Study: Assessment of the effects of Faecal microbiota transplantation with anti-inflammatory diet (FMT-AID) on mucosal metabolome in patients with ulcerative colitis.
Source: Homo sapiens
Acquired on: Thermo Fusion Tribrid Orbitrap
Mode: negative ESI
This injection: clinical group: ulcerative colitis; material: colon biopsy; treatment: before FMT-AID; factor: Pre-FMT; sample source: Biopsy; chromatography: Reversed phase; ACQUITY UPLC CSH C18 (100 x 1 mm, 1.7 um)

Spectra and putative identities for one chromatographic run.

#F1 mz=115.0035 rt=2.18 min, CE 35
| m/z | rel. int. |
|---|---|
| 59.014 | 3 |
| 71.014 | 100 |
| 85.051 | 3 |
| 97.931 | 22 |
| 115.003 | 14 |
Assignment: Ion formula C4H3O4-; adduct and structure open. Confidence 1.00.

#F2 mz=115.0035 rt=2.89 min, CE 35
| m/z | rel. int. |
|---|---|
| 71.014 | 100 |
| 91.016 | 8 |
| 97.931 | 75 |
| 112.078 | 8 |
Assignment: Ion formula C4H3O4-; adduct and structure open. Confidence 0.92.

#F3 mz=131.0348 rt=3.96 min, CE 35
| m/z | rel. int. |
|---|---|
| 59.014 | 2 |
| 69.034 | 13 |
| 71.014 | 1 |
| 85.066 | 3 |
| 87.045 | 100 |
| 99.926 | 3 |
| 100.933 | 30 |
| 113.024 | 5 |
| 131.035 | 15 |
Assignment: Losses: H2O (water) to 113.024, CO2 (carbon dioxide) to 87.045. Glutaric acid, C5H8O4, [M-H]-, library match (level 2). SMILES O=C(O)CCCC(=O)O Alternative with the same formula: Methylsuccinic acid (CC(CC(=O)O)C(=O)O).

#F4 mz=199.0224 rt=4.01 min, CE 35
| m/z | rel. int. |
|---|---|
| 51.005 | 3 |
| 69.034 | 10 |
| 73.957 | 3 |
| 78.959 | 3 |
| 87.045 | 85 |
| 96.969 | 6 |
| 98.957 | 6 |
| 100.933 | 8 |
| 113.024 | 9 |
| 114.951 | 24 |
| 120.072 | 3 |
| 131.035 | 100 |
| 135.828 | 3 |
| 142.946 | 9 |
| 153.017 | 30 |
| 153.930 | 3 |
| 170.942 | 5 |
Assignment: Ion formula C6H8NaO6-; adduct and structure open. Another ion of the same compound would help confirm this. Confidence 0.98.

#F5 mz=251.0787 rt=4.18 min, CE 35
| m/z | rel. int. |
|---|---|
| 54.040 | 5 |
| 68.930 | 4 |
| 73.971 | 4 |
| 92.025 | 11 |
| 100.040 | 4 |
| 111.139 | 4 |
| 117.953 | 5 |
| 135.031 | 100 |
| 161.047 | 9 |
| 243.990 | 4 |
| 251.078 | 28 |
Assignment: Fragment formulas: 161.047 C7H5N4O-, 135.031 C5H3N4O-, 100.040 C4H6NO2-, 92.025 C4H2N3-. Ion formula C10H11N4O4-; adduct and structure open. Class: Purine nucleosides. Confidence 1.00.

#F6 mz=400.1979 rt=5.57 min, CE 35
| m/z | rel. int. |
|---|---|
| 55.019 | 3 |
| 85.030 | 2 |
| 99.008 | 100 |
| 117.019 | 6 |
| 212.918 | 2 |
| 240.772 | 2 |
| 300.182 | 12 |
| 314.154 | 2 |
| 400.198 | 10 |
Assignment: Fragments: 300.182 C15H26NO5-, 117.019 C4H5O4-, 99.008 C4H3O3-. Best ion formula, uncertain: C19H30NO8-. Confidence 0.86.

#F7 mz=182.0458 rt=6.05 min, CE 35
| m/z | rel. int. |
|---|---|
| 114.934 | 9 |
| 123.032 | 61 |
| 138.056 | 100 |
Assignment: Ion formula C8H8NO4-; adduct and structure open. Confidence 0.97.

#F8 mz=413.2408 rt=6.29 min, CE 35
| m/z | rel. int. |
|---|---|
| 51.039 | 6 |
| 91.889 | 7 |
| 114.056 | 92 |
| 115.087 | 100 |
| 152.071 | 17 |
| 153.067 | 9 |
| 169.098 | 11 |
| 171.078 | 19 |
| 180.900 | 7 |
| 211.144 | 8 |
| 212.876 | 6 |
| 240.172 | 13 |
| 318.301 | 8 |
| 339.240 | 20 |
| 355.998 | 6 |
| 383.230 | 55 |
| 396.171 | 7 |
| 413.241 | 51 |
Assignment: Fragment formulas: 115.087 C5H11N2O-, 114.056 C5H8NO2-. Likely formula C19H34N4O6 ([M-H]-, ion C19H33N4O6-). Confidence 0.98.

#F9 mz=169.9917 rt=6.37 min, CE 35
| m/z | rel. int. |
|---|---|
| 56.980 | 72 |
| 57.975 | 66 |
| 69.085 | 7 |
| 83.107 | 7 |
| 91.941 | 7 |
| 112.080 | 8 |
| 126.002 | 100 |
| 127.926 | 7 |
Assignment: Peaks explained: 126.002 C5H4NOS-, 57.975 CNS-, 56.980 C2HS-. Likely formula C6H5NO3S ([M-H]-, ion C6H4NO3S-). Confidence 0.98.
Candidates for C6H5NO3S [M-H]-, with the chance of each: 2-acetyl-1,3-thiazole-4-carboxylic acid, CC(=O)c1nc(C(=O)O)cs1, p=0.23 | 5-acetyl-1,3-thiazole-2-carboxylic acid, CC(=O)c1cnc(C(=O)O)s1, p=0.04 | 2-acetyl-1,3-thiazole-5-carboxylic acid, CC(=O)c1ncc(C(=O)O)s1, p=0.03 | not listed, p=0.70

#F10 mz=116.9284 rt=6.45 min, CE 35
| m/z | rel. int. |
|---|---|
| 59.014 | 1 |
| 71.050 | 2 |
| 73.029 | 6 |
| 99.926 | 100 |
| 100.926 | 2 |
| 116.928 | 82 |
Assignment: Not annotated.

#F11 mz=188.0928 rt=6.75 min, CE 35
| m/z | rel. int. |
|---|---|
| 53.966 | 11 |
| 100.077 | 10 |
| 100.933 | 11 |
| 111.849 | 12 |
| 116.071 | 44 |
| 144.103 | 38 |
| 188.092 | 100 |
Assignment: Fragment formulas: 144.103 C7H14NO2-, 116.071 C5H10NO2-, 100.077 C5H10NO-. Likely formula C8H15NO4 ([M-H]-, ion C8H14NO4-). Confidence 0.97.
Candidates for C8H15NO4 [M-H]-, with the chance of each: N-Lactoyl-valine (N-Lac-Val), CC(O)C(=O)NC(C(=O)O)C(C)C, p=0.44 | not listed, p=0.56

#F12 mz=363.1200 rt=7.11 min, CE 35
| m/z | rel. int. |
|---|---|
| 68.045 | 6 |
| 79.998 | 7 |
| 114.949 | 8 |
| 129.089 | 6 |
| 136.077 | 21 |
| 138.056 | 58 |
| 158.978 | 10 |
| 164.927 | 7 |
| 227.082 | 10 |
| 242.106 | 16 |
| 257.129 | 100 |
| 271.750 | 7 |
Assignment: Fragment formulas: 257.129 C15H17N2O2-, 227.082 C13H11N2O2-, 138.056 C7H8NO2-, 136.077 C8H10NO-. Best ion formula, uncertain: C17H19N2O7-. Confidence 0.57.

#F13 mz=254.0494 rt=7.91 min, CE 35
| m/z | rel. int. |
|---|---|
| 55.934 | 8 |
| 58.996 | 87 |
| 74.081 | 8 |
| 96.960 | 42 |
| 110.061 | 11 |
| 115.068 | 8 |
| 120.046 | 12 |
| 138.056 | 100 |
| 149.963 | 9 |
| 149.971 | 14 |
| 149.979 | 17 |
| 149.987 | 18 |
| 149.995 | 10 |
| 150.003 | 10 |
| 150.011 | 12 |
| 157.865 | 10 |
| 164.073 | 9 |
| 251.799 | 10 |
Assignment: Likely formula C11H13NO4S ([M-H]-, ion C11H12NO4S-). Confidence 0.92.
Candidates for C11H13NO4S [M-H]-, with the chance of each: 5-(1,4-thiazepane-4-carbonyl)furan-2-carboxylic acid, O=C(O)c1ccc(C(=O)N2CCCSCC2)o1, p=0.27 | not listed, p=0.73

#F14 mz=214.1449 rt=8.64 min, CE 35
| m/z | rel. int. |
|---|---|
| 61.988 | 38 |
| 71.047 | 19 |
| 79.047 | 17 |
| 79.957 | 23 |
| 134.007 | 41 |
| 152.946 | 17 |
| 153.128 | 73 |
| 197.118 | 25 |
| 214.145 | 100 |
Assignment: Main product ions: 197.118 C11H17O3-, 153.128 C10H17O-. Ion formula C11H20NO3-; adduct and structure open. Confidence 0.99.

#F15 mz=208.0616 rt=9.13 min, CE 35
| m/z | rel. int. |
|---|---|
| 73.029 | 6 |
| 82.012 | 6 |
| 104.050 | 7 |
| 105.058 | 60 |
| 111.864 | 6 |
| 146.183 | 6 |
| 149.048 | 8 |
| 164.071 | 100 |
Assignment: Fragment formulas: 164.071 C9H10NO2-, 104.050 C7H6N-, 73.029 C3H5O2-. C10H10NO4- fits the precursor and fragments; [M-H]- of C10H11NO4. Structure not assigned.

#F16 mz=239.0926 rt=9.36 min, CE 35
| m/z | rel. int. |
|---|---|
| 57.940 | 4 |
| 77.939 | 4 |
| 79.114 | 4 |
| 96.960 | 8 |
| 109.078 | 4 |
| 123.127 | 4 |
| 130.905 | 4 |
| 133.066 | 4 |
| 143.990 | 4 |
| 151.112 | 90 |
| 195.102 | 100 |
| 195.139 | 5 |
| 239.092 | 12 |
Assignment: Fragments: 195.102 C11H15O3-, 151.112 C10H15O-, 133.066 C9H9O-. Ion formula C12H15O5-; adduct and structure open. Confidence 1.00.

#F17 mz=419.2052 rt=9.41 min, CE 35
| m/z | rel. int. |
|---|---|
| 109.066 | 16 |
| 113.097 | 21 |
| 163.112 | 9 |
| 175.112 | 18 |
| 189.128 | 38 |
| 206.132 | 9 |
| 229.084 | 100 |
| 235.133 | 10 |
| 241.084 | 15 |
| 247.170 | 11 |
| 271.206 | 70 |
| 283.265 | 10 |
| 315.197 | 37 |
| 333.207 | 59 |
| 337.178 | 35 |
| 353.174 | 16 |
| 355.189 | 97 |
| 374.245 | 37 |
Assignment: Ion formula C21H32NaO7-; adduct and structure open. Another ion of the same compound would help confirm this. Confidence 0.94.

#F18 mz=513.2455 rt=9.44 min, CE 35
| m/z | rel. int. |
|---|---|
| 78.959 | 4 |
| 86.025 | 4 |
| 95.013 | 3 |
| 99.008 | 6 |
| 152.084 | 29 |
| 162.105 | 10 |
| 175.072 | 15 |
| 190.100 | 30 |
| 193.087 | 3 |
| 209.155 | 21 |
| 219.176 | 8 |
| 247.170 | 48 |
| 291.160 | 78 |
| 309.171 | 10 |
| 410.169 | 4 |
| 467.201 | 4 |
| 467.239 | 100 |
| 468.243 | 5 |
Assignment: Main product ions: 467.239 C23H35N2O8-, 291.160 C17H23O4-, 247.170 C16H23O2-. Best ion formula, uncertain: C24H37N2O10-. Confidence 0.51.

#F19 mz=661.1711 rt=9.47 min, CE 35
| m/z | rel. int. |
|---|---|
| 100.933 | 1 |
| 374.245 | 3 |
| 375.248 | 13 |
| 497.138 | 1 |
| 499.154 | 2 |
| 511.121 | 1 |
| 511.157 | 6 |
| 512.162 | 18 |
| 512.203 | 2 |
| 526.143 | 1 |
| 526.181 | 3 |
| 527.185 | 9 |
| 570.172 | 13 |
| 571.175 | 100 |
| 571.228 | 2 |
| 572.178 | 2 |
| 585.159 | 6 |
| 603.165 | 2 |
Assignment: Unassigned.

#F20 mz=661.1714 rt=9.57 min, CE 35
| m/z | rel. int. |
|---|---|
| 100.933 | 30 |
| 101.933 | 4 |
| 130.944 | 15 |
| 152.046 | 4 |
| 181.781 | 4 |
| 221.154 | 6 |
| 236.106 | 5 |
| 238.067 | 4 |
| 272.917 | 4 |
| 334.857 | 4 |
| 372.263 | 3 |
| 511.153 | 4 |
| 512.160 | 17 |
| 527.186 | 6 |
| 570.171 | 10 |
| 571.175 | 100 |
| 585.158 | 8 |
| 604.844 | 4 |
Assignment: Unknown.

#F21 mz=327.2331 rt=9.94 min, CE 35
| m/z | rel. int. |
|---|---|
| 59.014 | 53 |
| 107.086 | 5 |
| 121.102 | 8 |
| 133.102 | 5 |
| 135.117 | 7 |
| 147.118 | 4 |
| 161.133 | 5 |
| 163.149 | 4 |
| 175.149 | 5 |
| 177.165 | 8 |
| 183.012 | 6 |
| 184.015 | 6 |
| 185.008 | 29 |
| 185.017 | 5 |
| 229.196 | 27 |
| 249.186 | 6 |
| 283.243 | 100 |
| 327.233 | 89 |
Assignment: Ion formula C22H31O2-; adduct and structure open. Confidence 1.00.

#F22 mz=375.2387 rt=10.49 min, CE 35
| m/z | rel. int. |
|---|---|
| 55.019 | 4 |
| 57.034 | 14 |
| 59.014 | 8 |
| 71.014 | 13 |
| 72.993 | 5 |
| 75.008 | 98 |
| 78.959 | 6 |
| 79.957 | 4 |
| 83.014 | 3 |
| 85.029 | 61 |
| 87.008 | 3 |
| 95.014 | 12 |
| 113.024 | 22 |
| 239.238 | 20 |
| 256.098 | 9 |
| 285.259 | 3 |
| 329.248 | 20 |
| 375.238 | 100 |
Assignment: Fragment formulas: 239.238 C16H31O-, 113.024 C5H5O3-, 85.029 C4H5O2-, 75.008 C2H3O3-. Ion formula C19H35O7-; adduct and structure open. Confidence 1.00.

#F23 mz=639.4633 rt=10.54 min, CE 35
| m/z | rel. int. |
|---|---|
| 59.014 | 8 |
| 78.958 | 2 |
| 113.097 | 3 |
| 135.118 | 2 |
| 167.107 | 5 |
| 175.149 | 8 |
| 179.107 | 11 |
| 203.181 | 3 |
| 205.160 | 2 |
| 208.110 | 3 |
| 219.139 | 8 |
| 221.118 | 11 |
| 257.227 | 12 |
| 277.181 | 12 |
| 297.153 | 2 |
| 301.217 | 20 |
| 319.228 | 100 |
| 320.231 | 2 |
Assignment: Ion formula C40H63O6-; adduct and structure open. Class: Fatty Acyls. Confidence 1.00.

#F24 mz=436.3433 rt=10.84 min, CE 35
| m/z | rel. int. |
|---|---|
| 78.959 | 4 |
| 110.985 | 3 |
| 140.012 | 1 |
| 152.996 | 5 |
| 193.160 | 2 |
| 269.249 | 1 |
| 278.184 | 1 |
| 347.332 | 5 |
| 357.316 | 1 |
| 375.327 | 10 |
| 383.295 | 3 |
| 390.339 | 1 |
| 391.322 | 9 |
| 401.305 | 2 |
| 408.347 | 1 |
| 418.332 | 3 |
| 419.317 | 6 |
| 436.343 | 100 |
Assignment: Ion formula C26H46NO4-; adduct and structure open. Confidence 0.95.

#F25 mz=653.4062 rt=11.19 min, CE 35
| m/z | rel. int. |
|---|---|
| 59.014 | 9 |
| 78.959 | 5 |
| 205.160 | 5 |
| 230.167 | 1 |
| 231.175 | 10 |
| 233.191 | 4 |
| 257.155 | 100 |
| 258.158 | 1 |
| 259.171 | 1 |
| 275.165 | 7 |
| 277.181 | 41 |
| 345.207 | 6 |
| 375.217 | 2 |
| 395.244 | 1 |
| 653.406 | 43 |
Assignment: Fragment formulas: 277.181 C17H25O3-, 257.155 C17H21O2-. Likely formula C39H58O8 ([M-H]-, ion C39H57O8-). Confidence 0.81.
Candidates for C39H58O8 [M-H]-, with the chance of each: CC(C)(C)c1cc(C=CC(=O)OCC(CO)(CO)COC(=O)CCc2cc(C(C)(C)C)c(O)c(C(C)(C)C)c2)cc(C(C)(C)C)c1O (in silico), p=0.21 | not listed, p=0.79

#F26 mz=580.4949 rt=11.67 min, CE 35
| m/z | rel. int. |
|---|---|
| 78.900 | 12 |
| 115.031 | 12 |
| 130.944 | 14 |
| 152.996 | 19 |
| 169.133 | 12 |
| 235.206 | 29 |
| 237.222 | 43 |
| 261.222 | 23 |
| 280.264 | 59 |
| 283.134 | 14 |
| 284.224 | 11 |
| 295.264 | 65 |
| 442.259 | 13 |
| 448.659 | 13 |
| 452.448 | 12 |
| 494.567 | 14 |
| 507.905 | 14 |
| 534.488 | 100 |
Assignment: Ion formula C35H66NO5-; adduct and structure open. Confidence 1.00.
